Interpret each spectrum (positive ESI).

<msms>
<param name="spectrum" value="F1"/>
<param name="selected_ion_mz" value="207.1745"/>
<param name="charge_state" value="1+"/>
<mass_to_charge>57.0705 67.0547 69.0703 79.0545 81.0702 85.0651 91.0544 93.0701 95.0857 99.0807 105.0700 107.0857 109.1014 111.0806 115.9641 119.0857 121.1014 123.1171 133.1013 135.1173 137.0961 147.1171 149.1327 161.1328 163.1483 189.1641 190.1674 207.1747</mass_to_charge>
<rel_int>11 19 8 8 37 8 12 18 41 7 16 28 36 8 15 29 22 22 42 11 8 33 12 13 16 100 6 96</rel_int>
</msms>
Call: Composition C14H23O+; not identified further. It comes off at 7.2 min.
Peak formulas, by exact mass: 57.0705 C4H9+ (loss of C10H14O) | 67.0547 C5H7+ (loss of C9H16O) | 69.0703 C5H9+ (loss of C9H14O) | 79.0545 C6H7+ (loss of C8H16O) | 81.0702 C6H9+ (loss of C8H14O) | 85.0651 C5H9O+ (loss of C9H14) | 91.0544 C7H7+ (loss of C7H16O) | 93.0701 C7H9+ (loss of C7H14O) | 95.0857 C7H11+ (loss of C7H12O) | 99.0807 C6H11O+ (loss of C8H12) | 105.0700 C8H9+ (loss of C6H14O) | 107.0857 C8H11+ (loss of C6H12O) | 109.1014 C8H13+ (loss of C6H10O) | 111.0806 C7H11O+ (loss of C7H12) | 119.0857 C9H11+ (loss of C5H12O) | 121.1014 C9H13+ (loss of C5H10O) | 123.1171 C9H15+ (loss of C5H8O) | 133.1013 C10H13+ (loss of C4H10O) | 135.1173 C10H15+ (loss of C4H8O) | 137.0961 C9H13O+ (loss of C5H10) | 147.1171 C11H15+ (loss of C3H8O) | 149.1327 C11H17+ (loss of C3H6O) | 161.1328 C12H17+ (loss of C2H6O) | 163.1483 C12H19+ (loss of C2H4O) | 189.1641 C14H21+ (loss of H2O) | 207.1747 precursor

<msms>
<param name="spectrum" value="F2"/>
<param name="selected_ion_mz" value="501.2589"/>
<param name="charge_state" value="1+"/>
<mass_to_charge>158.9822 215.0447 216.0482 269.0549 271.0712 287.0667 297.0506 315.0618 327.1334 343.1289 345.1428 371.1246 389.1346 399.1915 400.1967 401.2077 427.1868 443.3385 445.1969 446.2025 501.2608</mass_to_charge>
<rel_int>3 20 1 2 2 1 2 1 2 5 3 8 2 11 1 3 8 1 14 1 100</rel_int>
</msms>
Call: Unknown. It comes off at 7.2 min.

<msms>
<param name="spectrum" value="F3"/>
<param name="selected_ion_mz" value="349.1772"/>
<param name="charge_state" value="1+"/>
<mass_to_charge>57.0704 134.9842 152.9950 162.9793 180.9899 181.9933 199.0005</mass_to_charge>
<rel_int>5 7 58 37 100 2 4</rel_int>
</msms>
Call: Composition C16H30O6P+; not identified further. This ion alone may not settle the call. It comes off at 7.3 min.
Peak formulas, by exact mass: 57.0704 C4H9+ | 134.9842 C3H4O4P+ | 152.9950 C3H6O5P+ (loss of C13H24O) | 162.9793 C4H4O5P+ (loss of C12H26O) | 180.9899 C4H6O6P+ (loss of C12H24)

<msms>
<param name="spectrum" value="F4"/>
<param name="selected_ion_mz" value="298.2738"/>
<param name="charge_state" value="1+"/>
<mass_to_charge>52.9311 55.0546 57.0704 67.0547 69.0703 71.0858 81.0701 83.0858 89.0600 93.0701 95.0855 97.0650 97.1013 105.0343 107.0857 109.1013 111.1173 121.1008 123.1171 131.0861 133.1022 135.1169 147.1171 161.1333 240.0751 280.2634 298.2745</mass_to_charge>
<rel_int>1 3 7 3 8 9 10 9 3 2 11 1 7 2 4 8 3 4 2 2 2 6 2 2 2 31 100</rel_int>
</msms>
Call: Composition C18H36NO2+; not identified further. It comes off at 7.3 min.
Peak formulas, by exact mass: 55.0546 C4H7+ | 57.0704 C4H9+ | 67.0547 C5H7+ | 69.0703 C5H9+ | 71.0858 C5H11+ | 81.0701 C6H9+ | 83.0858 C6H11+ | 93.0701 C7H9+ | 95.0855 C7H11+ | 97.0650 C6H9O+ | 97.1013 C7H13+ | 107.0857 C8H11+ (loss of C10H25NO2) | 109.1013 C8H13+ (loss of C10H23NO2) | 111.1173 C8H15+ (loss of C10H21NO2) | 121.1008 C9H13+ (loss of C9H23NO2) | 123.1171 C9H15+ (loss of C9H21NO2) | 131.0861 C10H11+ (loss of C8H25NO2) | 133.1022 C10H13+ (loss of C8H23NO2) | 135.1169 C10H15+ (loss of C8H21NO2) | 147.1171 C11H15+ (loss of C7H21NO2) | 161.1333 C12H17+ (loss of C6H19NO2) | 280.2634 C18H34NO+ (loss of H2O) | 298.2745 precursor

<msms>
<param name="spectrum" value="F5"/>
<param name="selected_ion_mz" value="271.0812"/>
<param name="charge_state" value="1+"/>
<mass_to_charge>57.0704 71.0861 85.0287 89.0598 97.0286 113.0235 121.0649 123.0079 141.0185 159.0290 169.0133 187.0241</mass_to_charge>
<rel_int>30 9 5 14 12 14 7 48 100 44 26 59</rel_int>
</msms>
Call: Ion C12H15O7+, likely [M+H]+ of C12H14O7; structure open. Likely class: Carboxylic acids and derivatives. It comes off at 7.5 min.
Peak formulas, by exact mass: 57.0704 C4H9+ | 71.0861 C5H11+ (loss of C7H4O7) | 85.0287 C4H5O2+ (loss of C8H10O5) | 89.0598 C4H9O2+ (loss of C8H6O5) | 97.0286 C5H5O2+ (loss of C7H10O5) | 113.0235 C5H5O3+ (loss of C7H10O4) | 121.0649 C8H9O+ (loss of C4H6O6) | 141.0185 C6H5O4+ (loss of C6H10O3) | 159.0290 C6H7O5+ (loss of C6H8O2) | 169.0133 C7H5O5+ (loss of C5H10O2) | 187.0241 C7H7O6+ (loss of C5H8O)

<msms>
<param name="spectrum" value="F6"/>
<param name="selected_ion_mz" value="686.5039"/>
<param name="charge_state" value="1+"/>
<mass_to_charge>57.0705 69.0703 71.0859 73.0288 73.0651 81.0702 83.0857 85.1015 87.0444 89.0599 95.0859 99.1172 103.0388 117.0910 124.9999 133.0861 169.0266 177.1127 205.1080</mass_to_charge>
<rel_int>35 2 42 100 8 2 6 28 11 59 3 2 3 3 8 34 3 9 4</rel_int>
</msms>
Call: Ion C34H72NO12+, likely [M+NH4]+ of C34H68O12; structure open. It comes off at 7.7 min.
Peak formulas, by exact mass: 57.0705 C4H9+ | 71.0859 C5H11+ | 73.0288 C3H5O2+ | 73.0651 C4H9O+ | 83.0857 C6H11+ | 85.1015 C6H13+ | 87.0444 C4H7O2+ | 89.0599 C4H9O2+ | 133.0861 C6H13O3+ | 177.1127 C8H17O4+
Possible structures for C34H68O12 [M+NH4]+ (probability): CCCCCCCCCCCCCOCCOCCOCCOCCOCCOCCOCCOCCOCCOCCC(=O)O 17% | CCCCCCCCCCCCCOCCOCCOCCOCCOCCOCCOCCOCCOCCOCCOC=O (in silico) 12% | none of these 71%

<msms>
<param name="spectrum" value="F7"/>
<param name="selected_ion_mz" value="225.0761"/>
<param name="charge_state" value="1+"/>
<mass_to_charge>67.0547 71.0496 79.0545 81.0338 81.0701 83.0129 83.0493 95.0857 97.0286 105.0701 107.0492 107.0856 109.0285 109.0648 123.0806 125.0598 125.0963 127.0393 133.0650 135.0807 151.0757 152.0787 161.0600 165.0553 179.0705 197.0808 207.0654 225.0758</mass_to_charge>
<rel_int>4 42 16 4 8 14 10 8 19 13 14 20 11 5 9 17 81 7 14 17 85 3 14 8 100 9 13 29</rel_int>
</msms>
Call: Composition C11H13O5+; not identified further. It comes off at 7.7 min.
Peak formulas, by exact mass: 71.0496 C4H7O+ (loss of C7H6O4) | 79.0545 C6H7+ (loss of C5H6O5) | 81.0338 C5H5O+ (loss of C6H8O4) | 81.0701 C6H9+ (loss of C5H4O5) | 83.0129 C4H3O2+ (loss of C7H10O3) | 83.0493 C5H7O+ (loss of C6H6O4) | 95.0857 C7H11+ (loss of C4H2O5) | 97.0286 C5H5O2+ (loss of C6H8O3) | 105.0701 C8H9+ (loss of C3H4O5) | 107.0492 C7H7O+ (loss of C4H6O4) | 107.0856 C8H11+ (loss of C3H2O5) | 109.0285 C6H5O2+ (loss of C5H8O3) | 109.0648 C7H9O+ (loss of C4H4O4) | 123.0806 C8H11O+ (loss of C3H2O4) | 125.0598 C7H9O2+ (loss of C4H4O3) | 125.0963 C8H13O+ (loss of C3O4) | 127.0393 C6H7O3+ (loss of C5H6O2) | 133.0650 C9H9O+ (loss of C2H4O4) | 135.0807 C9H11O+ (loss of C2H2O4) | 151.0757 C9H11O2+ (loss of C2H2O3) | 161.0600 C10H9O2+ (loss of CH2O2 + H2O) | 165.0553 C9H9O3+ (loss of C2H4O2) | 179.0705 C10H11O3+ (loss of CH2O2) | 197.0808 C10H13O4+ (loss of CO) | 207.0654 C11H11O4+ (loss of H2O) | 225.0758 precursor

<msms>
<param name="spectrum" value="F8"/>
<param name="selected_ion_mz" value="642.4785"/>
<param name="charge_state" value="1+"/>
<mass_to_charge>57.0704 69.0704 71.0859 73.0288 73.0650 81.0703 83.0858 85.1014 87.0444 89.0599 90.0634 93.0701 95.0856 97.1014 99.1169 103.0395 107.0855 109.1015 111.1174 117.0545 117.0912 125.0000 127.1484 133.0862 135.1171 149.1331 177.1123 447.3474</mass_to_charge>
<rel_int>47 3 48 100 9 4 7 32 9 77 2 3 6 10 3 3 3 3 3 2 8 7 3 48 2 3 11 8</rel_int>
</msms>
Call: Ion C32H68NO11+, likely [M+NH4]+ of C32H64O11; structure open. It comes off at 7.7 min.
Peak formulas, by exact mass: 57.0704 C4H9+ | 71.0859 C5H11+ | 73.0288 C3H5O2+ | 73.0650 C4H9O+ | 83.0858 C6H11+ | 85.1014 C6H13+ | 87.0444 C4H7O2+ | 89.0599 C4H9O2+ | 95.0856 C7H11+ | 97.1014 C7H13+ | 117.0912 C6H13O2+ | 133.0862 C6H13O3+ | 177.1123 C8H17O4+
Possible structures for C32H64O11 [M+NH4]+ (probability): CCCCCCCCCCCCCOCCOCCOCCOCCOCCOCCOCCOCCOCCOC=O (in silico) 15% | CCCCCCCCCCCCCOCCOCCOCCOCCOCCOCCOCCOCCOCCC(=O)O 5% | none of these 80%

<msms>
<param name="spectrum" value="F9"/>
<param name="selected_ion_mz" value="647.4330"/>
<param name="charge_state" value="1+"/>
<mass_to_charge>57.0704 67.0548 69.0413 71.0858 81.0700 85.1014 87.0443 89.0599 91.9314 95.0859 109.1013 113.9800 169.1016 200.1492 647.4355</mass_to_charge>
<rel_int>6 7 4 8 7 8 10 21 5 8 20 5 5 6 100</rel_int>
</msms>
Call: Ion C32H64NaO11+, likely [M+Na]+ of C32H64O11; structure open. This ion alone may not settle the call. It comes off at 7.7 min.
Peak formulas, by exact mass: 57.0704 C4H9+ | 67.0548 C5H7+ | 71.0858 C5H11+ | 81.0700 C6H9+ | 85.1014 C6H13+ | 87.0443 C4H7O2+ | 89.0599 C4H9O2+ | 95.0859 C7H11+ | 109.1013 C8H13+ | 169.1016 C13H13+ | 647.4355 precursor

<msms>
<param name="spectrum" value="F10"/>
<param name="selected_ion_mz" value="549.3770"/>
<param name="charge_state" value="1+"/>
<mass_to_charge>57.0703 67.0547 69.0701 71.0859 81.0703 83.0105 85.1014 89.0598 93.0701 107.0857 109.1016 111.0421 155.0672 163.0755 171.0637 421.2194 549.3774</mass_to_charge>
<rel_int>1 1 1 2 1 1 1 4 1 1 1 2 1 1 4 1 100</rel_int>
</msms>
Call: Ion C30H54NaO7+, likely [M+Na]+ of C30H54O7; structure open. This ion alone may not settle the call. It comes off at 7.8 min.
Peak formulas, by exact mass: 57.0703 C4H9+ | 67.0547 C5H7+ | 69.0701 C5H9+ | 71.0859 C5H11+ | 81.0703 C6H9+ | 83.0105 C2H4NaO2+ | 85.1014 C6H13+ | 93.0701 C7H9+ | 107.0857 C8H11+ | 109.1016 C8H13+ | 111.0421 C4H8NaO2+ | 155.0672 C6H12NaO3+ | 163.0755 C10H11O2+ | 171.0637 C6H12NaO4+ | 421.2194 C21H34NaO7+ (loss of C9H20) | 549.3774 precursor

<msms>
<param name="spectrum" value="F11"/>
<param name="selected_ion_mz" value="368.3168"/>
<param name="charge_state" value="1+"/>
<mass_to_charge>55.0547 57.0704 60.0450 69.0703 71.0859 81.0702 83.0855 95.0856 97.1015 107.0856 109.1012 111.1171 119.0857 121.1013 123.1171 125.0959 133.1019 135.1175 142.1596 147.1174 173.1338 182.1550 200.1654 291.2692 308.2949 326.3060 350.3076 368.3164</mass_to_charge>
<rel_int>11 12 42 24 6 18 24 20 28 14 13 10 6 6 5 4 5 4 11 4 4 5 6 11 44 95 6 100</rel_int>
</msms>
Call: Tentative composition C22H42NO3+. It comes off at 7.9 min.
Peak formulas, by exact mass: 55.0547 C4H7+ | 57.0704 C4H9+ | 60.0450 C2H6NO+ | 69.0703 C5H9+ | 71.0859 C5H11+ | 81.0702 C6H9+ | 83.0855 C6H11+ | 95.0856 C7H11+ | 97.1015 C7H13+ | 107.0856 C8H11+ | 109.1012 C8H13+ | 111.1171 C8H15+ | 119.0857 C9H11+ | 121.1013 C9H13+ | 123.1171 C9H15+ | 125.0959 C8H13O+ | 133.1019 C10H13+ | 135.1175 C10H15+ | 142.1596 C9H20N+ | 147.1174 C11H15+ | 182.1550 C11H20NO+ (loss of C11H22O2) | 200.1654 C11H22NO2+ (loss of C11H20O) | 291.2692 C20H35O+ (loss of C2H7NO2) | 308.2949 C20H38NO+ (loss of C2H4O2) | 326.3060 C20H40NO2+ (loss of C2H2O) | 350.3076 C22H40NO2+ (loss of H2O) | 368.3164 precursor

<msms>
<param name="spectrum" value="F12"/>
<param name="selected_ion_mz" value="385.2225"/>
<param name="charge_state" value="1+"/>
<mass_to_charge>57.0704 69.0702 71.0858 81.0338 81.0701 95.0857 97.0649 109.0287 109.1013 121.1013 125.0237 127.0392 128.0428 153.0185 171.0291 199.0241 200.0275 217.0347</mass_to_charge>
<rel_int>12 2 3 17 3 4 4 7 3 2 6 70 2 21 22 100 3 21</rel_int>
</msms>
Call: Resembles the [M+H]+ spectrum of Dodecyl gallate (CCCCCCCCCCCCOC(=O)c1cc(O)c(O)c(O)c1, m/z 339.2166); the precursor differs by +CH2O2. Formula C20H32O7, [M+H]+. The formula is firmer than the structure. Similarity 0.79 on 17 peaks. It comes off at 8.1 min.
Peak formulas, by exact mass: 57.0704 C4H9+ | 71.0858 C5H11+ | 81.0338 C5H5O+ | 81.0701 C6H9+ | 95.0857 C7H11+ | 109.0287 C6H5O2+ | 109.1013 C8H13+ | 121.1013 C9H13+ | 125.0237 C6H5O3+ | 127.0392 C6H7O3+ | 153.0185 C7H5O4+ | 171.0291 C7H7O5+ | 199.0241 C8H7O6+ (loss of C12H26O) | 217.0347 C8H9O7+ (loss of C12H24)

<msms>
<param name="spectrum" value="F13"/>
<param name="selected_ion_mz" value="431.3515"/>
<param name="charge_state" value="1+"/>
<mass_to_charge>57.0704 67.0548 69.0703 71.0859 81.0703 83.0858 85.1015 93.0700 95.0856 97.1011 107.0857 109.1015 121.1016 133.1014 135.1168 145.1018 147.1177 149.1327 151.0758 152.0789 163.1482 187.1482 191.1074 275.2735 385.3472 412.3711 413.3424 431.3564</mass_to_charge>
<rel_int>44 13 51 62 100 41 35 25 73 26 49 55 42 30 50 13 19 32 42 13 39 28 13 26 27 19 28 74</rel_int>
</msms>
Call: Unassigned. It comes off at 8.1 min.

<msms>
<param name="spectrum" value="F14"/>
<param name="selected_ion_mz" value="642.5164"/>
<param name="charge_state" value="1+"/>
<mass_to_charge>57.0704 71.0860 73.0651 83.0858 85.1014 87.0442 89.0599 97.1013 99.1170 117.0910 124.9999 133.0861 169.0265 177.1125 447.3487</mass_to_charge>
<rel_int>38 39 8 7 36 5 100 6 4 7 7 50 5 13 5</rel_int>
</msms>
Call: Ion C33H72NO10+, likely [M+NH4]+ of C33H68O10; structure open. Likely class: Organooxygen compounds. It comes off at 8.2 min.
Peak formulas, by exact mass: 57.0704 C4H9+ | 71.0860 C5H11+ | 73.0651 C4H9O+ | 83.0858 C6H11+ | 85.1014 C6H13+ | 87.0442 C4H7O2+ | 89.0599 C4H9O2+ | 97.1013 C7H13+ | 99.1170 C7H15+ | 117.0910 C6H13O2+ | 133.0861 C6H13O3+ | 177.1125 C8H17O4+
Possible structures for C33H68O10 [M+NH4]+ (probability): CCCCCCCCCCCCCCCOCCOCCOCCOCCOCCOCCOCCOCCOCCO 30% | none of these 70%

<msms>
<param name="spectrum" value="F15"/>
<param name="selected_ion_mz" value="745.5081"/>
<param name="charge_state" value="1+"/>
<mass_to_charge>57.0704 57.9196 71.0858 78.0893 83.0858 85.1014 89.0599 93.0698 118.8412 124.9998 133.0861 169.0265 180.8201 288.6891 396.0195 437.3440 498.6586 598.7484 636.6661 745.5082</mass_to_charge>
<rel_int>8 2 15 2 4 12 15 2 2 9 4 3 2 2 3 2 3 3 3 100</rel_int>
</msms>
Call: Ion C38H74NaO12+, likely [M+Na]+ of C38H74O12; structure open. This ion alone may not settle the call. It comes off at 8.2 min.
Peak formulas, by exact mass: 57.0704 C4H9+ | 71.0858 C5H11+ | 83.0858 C6H11+ | 85.1014 C6H13+ | 89.0599 C4H9O2+ | 93.0698 C7H9+ | 133.0861 C6H13O3+ | 745.5082 precursor

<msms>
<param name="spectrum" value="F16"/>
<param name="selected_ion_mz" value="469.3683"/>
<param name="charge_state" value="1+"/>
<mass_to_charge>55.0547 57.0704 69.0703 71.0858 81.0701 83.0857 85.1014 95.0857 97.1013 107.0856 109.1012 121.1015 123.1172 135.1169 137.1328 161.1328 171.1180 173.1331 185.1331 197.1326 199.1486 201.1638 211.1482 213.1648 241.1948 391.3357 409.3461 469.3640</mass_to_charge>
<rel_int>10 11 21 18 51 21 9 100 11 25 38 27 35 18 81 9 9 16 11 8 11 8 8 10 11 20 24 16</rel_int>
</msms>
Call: Composition C31H49O3+; not identified further. It comes off at 8.4 min.
Peak formulas, by exact mass: 55.0547 C4H7+ | 57.0704 C4H9+ | 69.0703 C5H9+ | 71.0858 C5H11+ | 81.0701 C6H9+ | 83.0857 C6H11+ | 85.1014 C6H13+ | 95.0857 C7H11+ | 97.1013 C7H13+ | 107.0856 C8H11+ | 109.1012 C8H13+ | 121.1015 C9H13+ | 123.1172 C9H15+ | 135.1169 C10H15+ | 137.1328 C10H17+ | 161.1328 C12H17+ | 171.1180 C13H15+ | 173.1331 C13H17+ | 185.1331 C14H17+ | 197.1326 C15H17+ | 199.1486 C15H19+ | 201.1638 C15H21+ | 211.1482 C16H19+ | 213.1648 C16H21+ | 241.1948 C18H25+ | 391.3357 C29H43+ (loss of C2H6O3) | 409.3461 C29H45O+ (loss of C2H4O2) | 469.3640 precursor

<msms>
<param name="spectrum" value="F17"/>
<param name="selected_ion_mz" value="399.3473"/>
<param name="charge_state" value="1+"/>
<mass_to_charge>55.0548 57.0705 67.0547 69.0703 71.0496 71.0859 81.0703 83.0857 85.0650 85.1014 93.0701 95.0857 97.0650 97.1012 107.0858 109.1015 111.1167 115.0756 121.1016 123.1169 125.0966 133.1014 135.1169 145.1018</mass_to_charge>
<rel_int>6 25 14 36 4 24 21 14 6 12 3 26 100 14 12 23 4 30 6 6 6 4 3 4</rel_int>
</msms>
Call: Level 3: related to MG 24:1, with -C3H6 (-42.0470 Da). So [M+H]+ of C24H46O4. The link is tentative. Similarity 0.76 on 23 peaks. It comes off at 8.4 min.
Peak formulas, by exact mass: 55.0548 C4H7+ | 57.0705 C4H9+ | 67.0547 C5H7+ | 69.0703 C5H9+ | 71.0496 C4H7O+ | 71.0859 C5H11+ | 81.0703 C6H9+ | 83.0857 C6H11+ | 85.0650 C5H9O+ | 85.1014 C6H13+ | 93.0701 C7H9+ | 95.0857 C7H11+ | 97.0650 C6H9O+ | 97.1012 C7H13+ | 107.0858 C8H11+ | 109.1015 C8H13+ | 111.1167 C8H15+ | 121.1016 C9H13+ | 123.1169 C9H15+ | 125.0966 C8H13O+ | 133.1014 C10H13+ | 135.1169 C10H15+ | 145.1018 C11H13+

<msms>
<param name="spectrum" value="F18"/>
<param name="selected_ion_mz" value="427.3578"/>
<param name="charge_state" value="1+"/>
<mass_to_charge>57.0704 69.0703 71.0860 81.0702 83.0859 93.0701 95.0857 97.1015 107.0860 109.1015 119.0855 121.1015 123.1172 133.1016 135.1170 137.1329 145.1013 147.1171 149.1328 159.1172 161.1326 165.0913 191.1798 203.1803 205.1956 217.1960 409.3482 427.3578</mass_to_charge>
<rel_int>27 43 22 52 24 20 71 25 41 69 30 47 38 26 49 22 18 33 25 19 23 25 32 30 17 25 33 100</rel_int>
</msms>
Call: Level 3: related to the [M+H]+ ion of 17(21)-Hopen-6-one, CC(C)C1=C2CCC3(C)C(CCC4C5(C)CCCC(C)(C)C5C(=O)CC43C)C2(C)CC1, with +O -CH2 (+1.9793 Da). Ion C29H47O2+, neutral C29H46O2. The link is tentative. It comes off at 8.4 min.
Peak formulas, by exact mass: 69.0703 C5H9+ | 81.0702 C6H9+ | 83.0859 C6H11+ | 93.0701 C7H9+ | 95.0857 C7H11+ | 97.1015 C7H13+ | 107.0860 C8H11+ | 109.1015 C8H13+ | 119.0855 C9H11+ | 121.1015 C9H13+ | 123.1172 C9H15+ | 133.1016 C10H13+ | 135.1170 C10H15+ | 137.1329 C10H17+ | 145.1013 C11H13+ | 147.1171 C11H15+ | 149.1328 C11H17+ | 159.1172 C12H15+ | 161.1326 C12H17+ | 191.1798 C14H23+ | 203.1803 C15H23+ | 205.1956 C15H25+ | 217.1960 C16H25+ | 409.3482 C29H45O+ (loss of H2O) | 427.3578 precursor

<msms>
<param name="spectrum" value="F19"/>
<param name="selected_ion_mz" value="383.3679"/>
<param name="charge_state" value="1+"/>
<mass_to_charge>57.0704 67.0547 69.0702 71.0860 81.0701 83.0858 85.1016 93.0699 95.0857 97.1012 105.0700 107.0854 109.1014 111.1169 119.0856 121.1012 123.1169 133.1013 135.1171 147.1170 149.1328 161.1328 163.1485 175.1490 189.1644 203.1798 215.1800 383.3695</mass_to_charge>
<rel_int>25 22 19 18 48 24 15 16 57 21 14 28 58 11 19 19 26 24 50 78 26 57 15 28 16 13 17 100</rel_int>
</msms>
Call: Composition C28H47+; not identified further. Likely class: Steroids and steroid derivatives. It comes off at 8.7 min.
Peak formulas, by exact mass: 57.0704 C4H9+ | 67.0547 C5H7+ | 69.0702 C5H9+ | 71.0860 C5H11+ | 81.0701 C6H9+ | 83.0858 C6H11+ | 85.1016 C6H13+ | 93.0699 C7H9+ | 95.0857 C7H11+ | 97.1012 C7H13+ | 105.0700 C8H9+ | 107.0854 C8H11+ | 109.1014 C8H13+ | 111.1169 C8H15+ | 119.0856 C9H11+ | 121.1012 C9H13+ | 123.1169 C9H15+ | 133.1013 C10H13+ | 135.1171 C10H15+ | 147.1170 C11H15+ | 149.1328 C11H17+ | 161.1328 C12H17+ | 163.1485 C12H19+ | 175.1490 C13H19+ | 189.1644 C14H21+ (loss of C14H26) | 203.1798 C15H23+ (loss of C13H24) | 215.1800 C16H23+ (loss of C12H24) | 383.3695 precursor
Possible structures (probability): Campesterol, CC(C)C(C)CCC(C)C1CCC2C3CC=C4CC(O)CCC4(C)C3CCC12C as [M+H-H2O]+ 26% | 6alpha-hydroxycampestanol, CC(C)C(C)CCC(C)C1CCC2C3CC(O)C4CC(O)CCC4(C)C3CCC12C as [M+H-2H2O]+ 4% | none of these 70%

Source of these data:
Species: Homo sapiens
Mass spectrometer: Q Exactive
Sample: method: C18 RP-UHPLC Q Exactive positive; extract: 90% ethanol; swab type: S2; material: feces
Project: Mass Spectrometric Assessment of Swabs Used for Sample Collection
